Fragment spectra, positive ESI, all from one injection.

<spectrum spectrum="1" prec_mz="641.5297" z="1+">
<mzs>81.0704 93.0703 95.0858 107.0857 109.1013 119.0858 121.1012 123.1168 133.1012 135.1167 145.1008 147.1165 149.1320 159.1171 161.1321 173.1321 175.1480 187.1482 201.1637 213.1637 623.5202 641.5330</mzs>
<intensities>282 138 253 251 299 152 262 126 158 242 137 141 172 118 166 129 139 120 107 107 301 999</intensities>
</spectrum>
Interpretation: The ion is best explained as C45H69O2+. tR 19.7 min.
Peaks: 81.0704: C6H9+ | 93.0703: C7H9+ | 95.0858: C7H11+ | 107.0857: C8H11+ | 109.1013: C8H13+ | 119.0858: C9H11+ | 123.1168: C9H15+ | 133.1012: C10H13+ | 135.1167: C10H15+ | 145.1008: C11H13+ | 147.1165: C11H15+ | 149.1320: C11H17+ | 159.1171: C12H15+ | 161.1321: C12H17+ | 173.1321: C13H17+ | 175.1480: C13H19+ | 187.1482: C14H19+ | 201.1637: C15H21+ | 213.1637: C16H21+ | 623.5202: C45H67O+ (loss of H2O) | 641.5330: C45H69O2+ (precursor)

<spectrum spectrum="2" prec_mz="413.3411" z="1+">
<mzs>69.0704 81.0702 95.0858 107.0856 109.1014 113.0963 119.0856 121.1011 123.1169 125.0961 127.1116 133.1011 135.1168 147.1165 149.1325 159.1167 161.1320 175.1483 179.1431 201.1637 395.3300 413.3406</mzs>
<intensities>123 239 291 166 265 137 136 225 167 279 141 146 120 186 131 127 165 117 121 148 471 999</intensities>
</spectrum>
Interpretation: Best ion formula, uncertain: C28H45O2+. (p = 0.76). tR 19.3 min.
Peaks: 69.0704: C5H9+ | 81.0702: C6H9+ | 95.0858: C7H11+ | 107.0856: C8H11+ | 109.1014: C8H13+ | 113.0963: C7H13O+ | 119.0856: C9H11+ | 123.1169: C9H15+ | 125.0961: C8H13O+ | 127.1116: C8H15O+ | 133.1011: C10H13+ | 135.1168: C10H15+ | 147.1165: C11H15+ | 149.1325: C11H17+ | 159.1167: C12H15+ | 161.1320: C12H17+ | 175.1483: C13H19+ | 179.1431: C12H19O+ | 201.1637: C15H21+ | 395.3300: C28H43O+ (loss of H2O) | 413.3406: C28H45O2+ (precursor)

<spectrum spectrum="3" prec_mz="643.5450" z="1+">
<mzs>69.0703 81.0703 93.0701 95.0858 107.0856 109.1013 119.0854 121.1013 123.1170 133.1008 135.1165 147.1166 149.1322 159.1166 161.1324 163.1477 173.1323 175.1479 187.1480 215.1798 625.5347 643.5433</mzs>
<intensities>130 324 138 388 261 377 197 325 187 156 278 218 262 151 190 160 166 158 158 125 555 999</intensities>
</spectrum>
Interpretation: The ion is best explained as C45H71O2+. tR 19.4 min.
Peaks: 69.0703: C5H9+ | 81.0703: C6H9+ | 93.0701: C7H9+ | 95.0858: C7H11+ | 107.0856: C8H11+ | 109.1013: C8H13+ | 119.0854: C9H11+ | 123.1170: C9H15+ | 133.1008: C10H13+ | 135.1165: C10H15+ | 147.1166: C11H15+ | 149.1322: C11H17+ | 159.1166: C12H15+ | 161.1324: C12H17+ | 163.1477: C12H19+ | 173.1323: C13H17+ | 175.1479: C13H19+ | 187.1480: C14H19+ | 215.1798: C16H23+ | 625.5347: C45H69O+ (loss of H2O) | 643.5433: C45H71O2+ (precursor)

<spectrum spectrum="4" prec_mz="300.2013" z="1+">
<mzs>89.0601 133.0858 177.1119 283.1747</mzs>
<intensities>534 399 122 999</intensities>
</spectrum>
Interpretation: C12H26O7, seen as [M+NH4]+; assigned to Hexaethylene glycol, OCCOCCOCCOCCOCCOCCO. Likely class: Organooxygen compounds. (p = 0.94). tR 19.1 min.
Structure candidates for C12H26O7 [M+NH4]+, most likely first: Hexaethylene glycol, OCCOCCOCCOCCOCCOCCO: 0.94 | other: 0.06
Peaks: 89.0601: C4H9O2+ | 133.0858: C6H13O3+ | 283.1747: C12H27O7+ (loss of NH3)

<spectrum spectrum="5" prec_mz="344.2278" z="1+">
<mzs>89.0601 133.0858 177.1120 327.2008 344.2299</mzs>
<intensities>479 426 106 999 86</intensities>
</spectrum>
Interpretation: C14H30O8, seen as [M+NH4]+; assigned to heptaethylene glycol, OCCOCCOCCOCCOCCOCCOCCO. Likely class: Organooxygen compounds. (p = 0.94). tR 19.2 min.
Structure candidates for C14H30O8 [M+NH4]+, most likely first: heptaethylene glycol, OCCOCCOCCOCCOCCOCCOCCO: 0.94 | other: 0.06
Peaks: 89.0601: C4H9O2+ | 133.0858: C6H13O3+ | 177.1120: C8H17O4+ | 327.2008: C14H31O8+ (loss of NH3) | 344.2299: C14H34NO8+ (precursor)

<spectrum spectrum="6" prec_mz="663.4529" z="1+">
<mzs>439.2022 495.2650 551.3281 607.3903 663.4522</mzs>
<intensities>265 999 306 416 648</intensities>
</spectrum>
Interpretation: Putatively Tris(2,4-di-tert-butylphenyl)phosphate (C42H63O4P, [M+H]+): CC(C)(C)c1ccc(OP(=O)(Oc2ccc(C(C)(C)C)cc2C(C)(C)C)Oc2ccc(C(C)(C)C)cc2C(C)(C)C)c(C(C)(C)C)c1. Class: Organic acids and derivatives > Organic phosphoric acids and derivatives. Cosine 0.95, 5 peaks. tR 18.9 min.
Peaks: 439.2022: C26H32O4P+ | 495.2650: C30H40O4P+ | 551.3281: C34H48O4P+ | 607.3903: C38H56O4P+ (loss of C4H8) | 663.4522: C42H64O4P+ (precursor)

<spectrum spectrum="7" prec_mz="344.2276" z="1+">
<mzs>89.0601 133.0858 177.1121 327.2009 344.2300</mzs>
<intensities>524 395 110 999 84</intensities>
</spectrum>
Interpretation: C14H30O8, seen as [M+NH4]+; assigned to heptaethylene glycol, OCCOCCOCCOCCOCCOCCOCCO. Likely class: Organooxygen compounds. (p = 0.94). tR 19.4 min.
Structure candidates for C14H30O8 [M+NH4]+, most likely first: heptaethylene glycol, OCCOCCOCCOCCOCCOCCOCCO: 0.94 | other: 0.06
Peaks: 89.0601: C4H9O2+ | 133.0858: C6H13O3+ | 177.1121: C8H17O4+ | 327.2009: C14H31O8+ (loss of NH3) | 344.2300: C14H34NO8+ (precursor)

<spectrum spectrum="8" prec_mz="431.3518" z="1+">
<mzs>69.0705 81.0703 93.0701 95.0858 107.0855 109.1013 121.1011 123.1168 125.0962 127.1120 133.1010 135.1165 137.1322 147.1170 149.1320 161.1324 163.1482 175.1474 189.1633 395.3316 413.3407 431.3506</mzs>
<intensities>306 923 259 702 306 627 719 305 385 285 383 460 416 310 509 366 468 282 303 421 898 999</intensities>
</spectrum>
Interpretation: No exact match. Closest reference: 24(S)-hydroxycholesterol, CC(C)C(O)CCC(C)C1CCC2C3CC=C4CC(O)CCC4(C)C3CCC12C ([M+H-H2O]+ 385.3465), shifted by +46.0055 (+CH2O2). Ion formula C28H47O3+. The scaffold is a hypothesis. tR 19.3 min.
Peaks: 69.0705: C5H9+ | 81.0703: C6H9+ | 93.0701: C7H9+ | 95.0858: C7H11+ | 107.0855: C8H11+ | 109.1013: C8H13+ | 123.1168: C9H15+ | 127.1120: C8H15O+ | 133.1010: C10H13+ | 135.1165: C10H15+ | 137.1322: C10H17+ | 147.1170: C11H15+ | 149.1320: C11H17+ | 161.1324: C12H17+ | 163.1482: C12H19+ | 175.1474: C13H19+ | 189.1633: C14H21+ | 413.3407: C28H45O2+ (loss of H2O) | 431.3506: C28H47O3+ (precursor)

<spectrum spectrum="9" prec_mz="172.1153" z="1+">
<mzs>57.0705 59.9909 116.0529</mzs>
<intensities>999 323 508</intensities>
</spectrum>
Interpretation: Ion C9H18NS+, likely [M+H]+ of C9H17NS; structure open. (p = 0.96). tR 19.5 min.
Structure candidates for C9H17NS [M+H]+, most likely first: 1-isothiocyanato-2,4,4-trimethylpentane, CC(CN=C=S)CC(C)(C)C: 0.14 | CC(C)CCCCCN=C=S (in silico): 0.07 | 1-isothiocyanatooctane, CCCCCCCCN=C=S: 0.05 | other: 0.74
Peaks: 57.0705: C4H9+ | 59.9909: CH2NS+ | 116.0529: C5H10NS+ (loss of C4H8)

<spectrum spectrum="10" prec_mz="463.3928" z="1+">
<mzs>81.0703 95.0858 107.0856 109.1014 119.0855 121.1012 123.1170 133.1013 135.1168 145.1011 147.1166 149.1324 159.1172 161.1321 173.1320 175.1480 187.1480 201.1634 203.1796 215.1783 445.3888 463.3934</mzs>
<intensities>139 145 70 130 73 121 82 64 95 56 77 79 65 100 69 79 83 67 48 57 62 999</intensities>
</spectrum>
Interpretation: Best ion formula, uncertain: C33H51O+. This ion alone may not settle the call. (p = 0.90). tR 19.1 min.
Peaks: 81.0703: C6H9+ | 95.0858: C7H11+ | 107.0856: C8H11+ | 109.1014: C8H13+ | 119.0855: C9H11+ | 123.1170: C9H15+ | 133.1013: C10H13+ | 135.1168: C10H15+ | 145.1011: C11H13+ | 147.1166: C11H15+ | 149.1324: C11H17+ | 159.1172: C12H15+ | 161.1321: C12H17+ | 173.1320: C13H17+ | 175.1480: C13H19+ | 187.1480: C14H19+ | 201.1634: C15H21+ | 203.1796: C15H23+ | 463.3934: C33H51O+ (precursor)

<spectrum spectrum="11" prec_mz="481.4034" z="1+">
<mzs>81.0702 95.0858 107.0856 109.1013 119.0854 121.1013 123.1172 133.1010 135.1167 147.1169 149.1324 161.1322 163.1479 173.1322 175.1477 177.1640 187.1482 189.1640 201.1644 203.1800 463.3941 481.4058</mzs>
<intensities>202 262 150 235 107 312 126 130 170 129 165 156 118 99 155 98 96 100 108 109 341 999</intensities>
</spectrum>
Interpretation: Ion formula C33H53O2+; adduct and structure open. Likely class: Prenol lipids. (p = 0.98). tR 19.1 min.
Peaks: 81.0702: C6H9+ | 95.0858: C7H11+ | 107.0856: C8H11+ | 109.1013: C8H13+ | 119.0854: C9H11+ | 123.1172: C9H15+ | 133.1010: C10H13+ | 135.1167: C10H15+ | 147.1169: C11H15+ | 149.1324: C11H17+ | 161.1322: C12H17+ | 163.1479: C12H19+ | 173.1322: C13H17+ | 175.1477: C13H19+ | 177.1640: C13H21+ | 187.1482: C14H19+ | 189.1640: C14H21+ | 201.1644: C15H21+ | 203.1800: C15H23+ | 463.3941: C33H51O+ (loss of H2O) | 481.4058: C33H53O2+ (precursor)

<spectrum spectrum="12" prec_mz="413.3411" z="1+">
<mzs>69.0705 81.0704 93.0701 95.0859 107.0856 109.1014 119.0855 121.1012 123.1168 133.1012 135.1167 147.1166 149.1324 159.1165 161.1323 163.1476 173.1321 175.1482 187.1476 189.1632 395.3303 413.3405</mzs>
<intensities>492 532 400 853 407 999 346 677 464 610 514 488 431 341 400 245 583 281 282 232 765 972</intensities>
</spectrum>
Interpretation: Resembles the [M+H-H2O]+ spectrum of 24(S)-hydroxycholesterol (CC(C)C(O)CCC(C)C1CCC2C3CC=C4CC(O)CCC4(C)C3CCC12C, m/z 385.3465); the precursor differs by +CO. That gives C28H45O2+. The formula is firmer than the structure. tR 19.5 min.
Peaks: 69.0705: C5H9+ | 81.0704: C6H9+ | 93.0701: C7H9+ | 95.0859: C7H11+ | 107.0856: C8H11+ | 109.1014: C8H13+ | 119.0855: C9H11+ | 123.1168: C9H15+ | 133.1012: C10H13+ | 135.1167: C10H15+ | 147.1166: C11H15+ | 149.1324: C11H17+ | 159.1165: C12H15+ | 161.1323: C12H17+ | 163.1476: C12H19+ | 173.1321: C13H17+ | 175.1482: C13H19+ | 187.1476: C14H19+ | 189.1632: C14H21+ | 395.3303: C28H43O+ (loss of H2O) | 413.3405: C28H45O2+ (precursor)

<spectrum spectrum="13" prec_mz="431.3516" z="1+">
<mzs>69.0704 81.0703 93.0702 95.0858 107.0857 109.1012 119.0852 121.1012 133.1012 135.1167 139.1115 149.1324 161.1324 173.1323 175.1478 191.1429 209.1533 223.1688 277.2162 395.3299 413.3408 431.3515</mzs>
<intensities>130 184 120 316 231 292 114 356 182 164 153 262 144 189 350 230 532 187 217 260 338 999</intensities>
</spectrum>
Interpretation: Ion formula C28H47O3+; adduct and structure open. (p = 1.00). tR 19.5 min.
Peaks: 69.0704: C5H9+ | 81.0703: C6H9+ | 93.0702: C7H9+ | 95.0858: C7H11+ | 107.0857: C8H11+ | 109.1012: C8H13+ | 119.0852: C9H11+ | 133.1012: C10H13+ | 135.1167: C10H15+ | 139.1115: C9H15O+ | 149.1324: C11H17+ | 161.1324: C12H17+ | 173.1323: C13H17+ | 175.1478: C13H19+ | 191.1429: C13H19O+ | 209.1533: C13H21O2+ | 223.1688: C14H23O2+ | 277.2162: C18H29O2+ | 395.3299: C28H43O+ (loss of 2 H2O) | 413.3408: C28H45O2+ (loss of H2O) | 431.3515: C28H47O3+ (precursor)

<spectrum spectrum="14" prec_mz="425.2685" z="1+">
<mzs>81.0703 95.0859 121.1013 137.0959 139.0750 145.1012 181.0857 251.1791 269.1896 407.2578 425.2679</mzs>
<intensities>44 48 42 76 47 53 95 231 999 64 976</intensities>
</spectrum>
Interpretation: Ion formula C27H37O4+; adduct and structure open. (p = 0.99). tR 19.2 min.
Peaks: 81.0703: C6H9+ | 95.0859: C7H11+ | 137.0959: C9H13O+ | 139.0750: C8H11O2+ | 145.1012: C11H13+ | 181.0857: C10H13O3+ | 251.1791: C19H23+ | 269.1896: C19H25O+ | 407.2578: C27H35O3+ (loss of H2O) | 425.2679: C27H37O4+ (precursor)

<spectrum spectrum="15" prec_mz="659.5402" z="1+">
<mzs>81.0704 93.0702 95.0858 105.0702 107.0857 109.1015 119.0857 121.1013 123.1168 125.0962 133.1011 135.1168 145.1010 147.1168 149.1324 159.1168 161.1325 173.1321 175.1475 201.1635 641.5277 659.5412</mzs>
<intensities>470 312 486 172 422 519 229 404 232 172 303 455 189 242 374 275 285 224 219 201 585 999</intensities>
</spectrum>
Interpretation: Formula only (level 4): ion C45H71O3+; adduct uncertain. tR 19.2 min.
Peaks: 81.0704: C6H9+ | 93.0702: C7H9+ | 95.0858: C7H11+ | 105.0702: C8H9+ | 107.0857: C8H11+ | 109.1015: C8H13+ | 119.0857: C9H11+ | 123.1168: C9H15+ | 125.0962: C8H13O+ | 133.1011: C10H13+ | 135.1168: C10H15+ | 145.1010: C11H13+ | 147.1168: C11H15+ | 149.1324: C11H17+ | 159.1168: C12H15+ | 161.1325: C12H17+ | 173.1321: C13H17+ | 175.1475: C13H19+ | 201.1635: C15H21+ | 641.5277: C45H69O2+ (loss of H2O) | 659.5412: C45H71O3+ (precursor)

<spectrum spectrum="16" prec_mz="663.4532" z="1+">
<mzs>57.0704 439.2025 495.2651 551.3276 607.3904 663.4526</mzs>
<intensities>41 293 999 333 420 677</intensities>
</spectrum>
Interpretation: Putatively Tris(2,4-di-tert-butylphenyl)phosphate (C42H63O4P, [M+H]+): CC(C)(C)c1ccc(OP(=O)(Oc2ccc(C(C)(C)C)cc2C(C)(C)C)Oc2ccc(C(C)(C)C)cc2C(C)(C)C)c(C(C)(C)C)c1. Class: Organic acids and derivatives > Organic phosphoric acids and derivatives. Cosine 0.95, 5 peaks. tR 19.1 min.
Peaks: 439.2025: C26H32O4P+ | 495.2651: C30H40O4P+ | 551.3276: C34H48O4P+ | 607.3904: C38H56O4P+ (loss of C4H8) | 663.4526: C42H64O4P+ (precursor)

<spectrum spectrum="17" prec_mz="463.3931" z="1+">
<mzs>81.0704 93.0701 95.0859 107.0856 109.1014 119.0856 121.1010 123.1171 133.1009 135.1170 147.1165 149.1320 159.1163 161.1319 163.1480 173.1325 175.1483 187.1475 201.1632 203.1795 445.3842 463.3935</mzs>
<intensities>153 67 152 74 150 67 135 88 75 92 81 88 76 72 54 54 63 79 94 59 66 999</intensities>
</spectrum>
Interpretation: Ion formula C33H51O+; adduct and structure open. This ion alone may not settle the call. (p = 0.92). tR 19.3 min.
Peaks: 81.0704: C6H9+ | 93.0701: C7H9+ | 95.0859: C7H11+ | 107.0856: C8H11+ | 109.1014: C8H13+ | 119.0856: C9H11+ | 123.1171: C9H15+ | 133.1009: C10H13+ | 135.1170: C10H15+ | 147.1165: C11H15+ | 149.1320: C11H17+ | 159.1163: C12H15+ | 161.1319: C12H17+ | 163.1480: C12H19+ | 173.1325: C13H17+ | 175.1483: C13H19+ | 187.1475: C14H19+ | 201.1632: C15H21+ | 203.1795: C15H23+ | 445.3842: C33H49+ (loss of H2O) | 463.3935: C33H51O+ (precursor)

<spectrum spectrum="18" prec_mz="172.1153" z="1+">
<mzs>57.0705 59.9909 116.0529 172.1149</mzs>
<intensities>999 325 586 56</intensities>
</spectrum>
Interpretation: Ion C9H18NS+, likely [M+H]+ of C9H17NS; structure open. (p = 0.96). tR 19.7 min.
Structure candidates for C9H17NS [M+H]+, most likely first: 1-isothiocyanato-2,4,4-trimethylpentane, CC(CN=C=S)CC(C)(C)C: 0.14 | CC(C)CCCCCN=C=S (in silico): 0.07 | 1-isothiocyanatooctane, CCCCCCCCN=C=S: 0.05 | other: 0.74
Peaks: 57.0705: C4H9+ | 59.9909: CH2NS+ | 116.0529: C5H10NS+ (loss of C4H8) | 172.1149: C9H18NS+ (precursor)

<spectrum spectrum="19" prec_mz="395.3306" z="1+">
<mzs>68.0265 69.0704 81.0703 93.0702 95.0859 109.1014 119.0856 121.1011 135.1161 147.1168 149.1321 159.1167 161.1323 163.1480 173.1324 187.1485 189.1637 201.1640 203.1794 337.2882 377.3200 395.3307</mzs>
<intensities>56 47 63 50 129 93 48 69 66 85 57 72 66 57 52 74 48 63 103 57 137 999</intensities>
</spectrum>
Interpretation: Ion formula C28H43O+; adduct and structure open. (p = 0.99). tR 19.3 min.
Peaks: 69.0704: C5H9+ | 81.0703: C6H9+ | 93.0702: C7H9+ | 95.0859: C7H11+ | 109.1014: C8H13+ | 119.0856: C9H11+ | 135.1161: C10H15+ | 147.1168: C11H15+ | 149.1321: C11H17+ | 159.1167: C12H15+ | 161.1323: C12H17+ | 163.1480: C12H19+ | 173.1324: C13H17+ | 187.1485: C14H19+ | 189.1637: C14H21+ | 201.1640: C15H21+ | 203.1794: C15H23+ | 337.2882: C25H37+ (loss of C3H6O) | 377.3200: C28H41+ (loss of H2O) | 395.3307: C28H43O+ (precursor)

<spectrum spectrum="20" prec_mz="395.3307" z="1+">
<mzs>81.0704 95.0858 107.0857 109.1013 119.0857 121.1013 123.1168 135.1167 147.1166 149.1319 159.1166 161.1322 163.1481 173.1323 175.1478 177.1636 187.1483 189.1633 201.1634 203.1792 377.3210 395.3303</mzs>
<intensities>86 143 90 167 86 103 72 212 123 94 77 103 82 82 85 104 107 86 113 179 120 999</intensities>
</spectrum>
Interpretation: Ion formula C28H43O+; adduct and structure open. (p = 0.99). tR 19.4 min.
Peaks: 81.0704: C6H9+ | 95.0858: C7H11+ | 107.0857: C8H11+ | 109.1013: C8H13+ | 119.0857: C9H11+ | 123.1168: C9H15+ | 135.1167: C10H15+ | 147.1166: C11H15+ | 149.1319: C11H17+ | 159.1166: C12H15+ | 161.1322: C12H17+ | 163.1481: C12H19+ | 173.1323: C13H17+ | 175.1478: C13H19+ | 177.1636: C13H21+ | 187.1483: C14H19+ | 189.1633: C14H21+ | 201.1634: C15H21+ | 203.1792: C15H23+ | 377.3210: C28H41+ (loss of H2O) | 395.3303: C28H43O+ (precursor)

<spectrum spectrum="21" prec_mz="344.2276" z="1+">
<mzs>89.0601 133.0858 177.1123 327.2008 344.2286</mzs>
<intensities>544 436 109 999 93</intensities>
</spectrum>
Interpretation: C14H30O8, seen as [M+NH4]+; assigned to heptaethylene glycol, OCCOCCOCCOCCOCCOCCOCCO. Likely class: Organooxygen compounds. (p = 0.94). tR 19.0 min.
Structure candidates for C14H30O8 [M+NH4]+, most likely first: heptaethylene glycol, OCCOCCOCCOCCOCCOCCOCCO: 0.94 | other: 0.06
Peaks: 89.0601: C4H9O2+ | 133.0858: C6H13O3+ | 177.1123: C8H17O4+ | 327.2008: C14H31O8+ (loss of NH3) | 344.2286: C14H34NO8+ (precursor)

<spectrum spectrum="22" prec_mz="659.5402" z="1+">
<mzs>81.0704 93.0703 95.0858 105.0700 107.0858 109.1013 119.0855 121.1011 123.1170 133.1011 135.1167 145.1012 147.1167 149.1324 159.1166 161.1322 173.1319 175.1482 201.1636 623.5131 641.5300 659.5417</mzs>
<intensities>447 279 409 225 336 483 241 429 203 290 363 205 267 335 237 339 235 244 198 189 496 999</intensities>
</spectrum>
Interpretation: The ion is best explained as C45H71O3+. tR 19.0 min.
Peaks: 81.0704: C6H9+ | 93.0703: C7H9+ | 95.0858: C7H11+ | 105.0700: C8H9+ | 107.0858: C8H11+ | 109.1013: C8H13+ | 119.0855: C9H11+ | 123.1170: C9H15+ | 133.1011: C10H13+ | 135.1167: C10H15+ | 145.1012: C11H13+ | 147.1167: C11H15+ | 149.1324: C11H17+ | 159.1166: C12H15+ | 161.1322: C12H17+ | 173.1319: C13H17+ | 175.1482: C13H19+ | 201.1636: C15H21+ | 641.5300: C45H69O2+ (loss of H2O) | 659.5417: C45H71O3+ (precursor)

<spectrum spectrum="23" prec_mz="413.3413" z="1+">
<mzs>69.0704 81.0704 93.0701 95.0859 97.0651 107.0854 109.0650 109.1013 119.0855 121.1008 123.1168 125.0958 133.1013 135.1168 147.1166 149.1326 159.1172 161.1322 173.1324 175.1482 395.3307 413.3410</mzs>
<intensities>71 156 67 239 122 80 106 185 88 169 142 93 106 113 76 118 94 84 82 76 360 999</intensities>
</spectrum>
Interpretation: Best ion formula, uncertain: C28H45O2+. (p = 0.76). tR 19.6 min.
Peaks: 69.0704: C5H9+ | 81.0704: C6H9+ | 93.0701: C7H9+ | 95.0859: C7H11+ | 97.0651: C6H9O+ | 107.0854: C8H11+ | 109.0650: C7H9O+ | 109.1013: C8H13+ | 119.0855: C9H11+ | 123.1168: C9H15+ | 125.0958: C8H13O+ | 133.1013: C10H13+ | 135.1168: C10H15+ | 147.1166: C11H15+ | 149.1326: C11H17+ | 159.1172: C12H15+ | 161.1322: C12H17+ | 173.1324: C13H17+ | 175.1482: C13H19+ | 395.3307: C28H43O+ (loss of H2O) | 413.3410: C28H45O2+ (precursor)

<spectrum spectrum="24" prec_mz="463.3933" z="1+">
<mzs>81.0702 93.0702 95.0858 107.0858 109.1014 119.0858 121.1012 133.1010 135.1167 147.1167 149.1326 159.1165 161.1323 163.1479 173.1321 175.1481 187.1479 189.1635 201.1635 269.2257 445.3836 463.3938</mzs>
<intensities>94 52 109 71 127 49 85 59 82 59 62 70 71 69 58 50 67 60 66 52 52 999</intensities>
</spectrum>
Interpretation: Ion formula C33H51O+; adduct and structure open. This ion alone may not settle the call. (p = 0.93). tR 19.5 min.
Peaks: 81.0702: C6H9+ | 93.0702: C7H9+ | 95.0858: C7H11+ | 107.0858: C8H11+ | 109.1014: C8H13+ | 119.0858: C9H11+ | 133.1010: C10H13+ | 135.1167: C10H15+ | 147.1167: C11H15+ | 149.1326: C11H17+ | 159.1165: C12H15+ | 161.1323: C12H17+ | 163.1479: C12H19+ | 173.1321: C13H17+ | 175.1481: C13H19+ | 187.1479: C14H19+ | 189.1635: C14H21+ | 201.1635: C15H21+ | 269.2257: C20H29+ | 445.3836: C33H49+ (loss of H2O) | 463.3938: C33H51O+ (precursor)

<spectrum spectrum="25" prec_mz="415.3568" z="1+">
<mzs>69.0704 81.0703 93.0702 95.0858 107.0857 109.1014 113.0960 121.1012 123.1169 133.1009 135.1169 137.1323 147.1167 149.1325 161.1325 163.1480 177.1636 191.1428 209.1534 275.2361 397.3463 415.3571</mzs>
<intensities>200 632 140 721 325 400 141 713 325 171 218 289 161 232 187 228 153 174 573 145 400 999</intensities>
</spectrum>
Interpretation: Ion formula C28H47O2+; adduct and structure open. (p = 1.00). tR 18.9 min.
Peaks: 69.0704: C5H9+ | 81.0703: C6H9+ | 93.0702: C7H9+ | 95.0858: C7H11+ | 107.0857: C8H11+ | 109.1014: C8H13+ | 113.0960: C7H13O+ | 123.1169: C9H15+ | 133.1009: C10H13+ | 135.1169: C10H15+ | 137.1323: C10H17+ | 147.1167: C11H15+ | 149.1325: C11H17+ | 161.1325: C12H17+ | 163.1480: C12H19+ | 177.1636: C13H21+ | 191.1428: C13H19O+ | 209.1534: C13H21O2+ | 275.2361: C19H31O+ | 397.3463: C28H45O+ (loss of H2O) | 415.3571: C28H47O2+ (precursor)

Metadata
Organism: Solanum capsicoides
Instrument: Q Exactive Plus
Preparation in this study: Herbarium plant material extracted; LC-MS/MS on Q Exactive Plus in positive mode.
This injection: method: positive mode, Q Exactive Plus; material: herbarium plant specimen
Dataset: RFA Herbarium Solanum samples 2018
